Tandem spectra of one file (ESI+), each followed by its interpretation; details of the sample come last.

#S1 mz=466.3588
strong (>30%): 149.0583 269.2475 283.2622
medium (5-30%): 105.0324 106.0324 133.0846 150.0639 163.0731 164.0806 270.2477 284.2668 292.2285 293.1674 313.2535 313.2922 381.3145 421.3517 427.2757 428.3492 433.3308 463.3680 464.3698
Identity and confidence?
Ion C27H48NO5+, likely [M+NH4]+ of C27H44O5; structure open. Estimated probability 0.96. RT = 526 s.
Ranked candidates for C27H44O5 [M+NH4]+: 2-(2-hexadecanoyloxyethoxy)ethyl benzoate, CCCCCCCCCCCCCCCC(=O)OCCOCCOC(=O)c1ccccc1, p=52%; other, p=48%

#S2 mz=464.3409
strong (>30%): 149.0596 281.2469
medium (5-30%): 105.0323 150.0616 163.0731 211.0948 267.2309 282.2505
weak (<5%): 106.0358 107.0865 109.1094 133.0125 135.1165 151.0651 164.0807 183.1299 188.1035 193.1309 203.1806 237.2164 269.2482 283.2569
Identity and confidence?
Fragments: 281.2469 C18H33O2+, 149.0596 C9H9O2+. Ion C27H46NO5+, likely [M+NH4]+ of C27H42O5; structure open. Estimated probability 0.93. RT = 505 s.
Ranked candidates for C27H42O5 [M+NH4]+: CCCCCCC=CCCCCCCCC(=O)OCCOCCOC(=O)c1ccccc1 (in silico), p=22%; other, p=78%

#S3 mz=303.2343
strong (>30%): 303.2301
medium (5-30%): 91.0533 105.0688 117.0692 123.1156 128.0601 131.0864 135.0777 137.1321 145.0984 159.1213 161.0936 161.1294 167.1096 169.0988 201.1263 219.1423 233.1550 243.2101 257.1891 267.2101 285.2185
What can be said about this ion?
The ion is C20H31O2+. Estimated probability 0.96. RT = 461 s

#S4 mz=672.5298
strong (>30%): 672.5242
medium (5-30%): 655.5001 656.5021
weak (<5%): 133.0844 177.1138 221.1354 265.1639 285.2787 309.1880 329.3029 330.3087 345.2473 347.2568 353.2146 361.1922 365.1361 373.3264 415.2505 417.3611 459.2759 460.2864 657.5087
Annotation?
The ion is C34H74NO11+. Likely class: Organooxygen compounds. Estimated probability 0.97. RT = 435 s

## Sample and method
Organism or sample type: Homo sapiens
MS platform: maXis
Material: skin swab
Project: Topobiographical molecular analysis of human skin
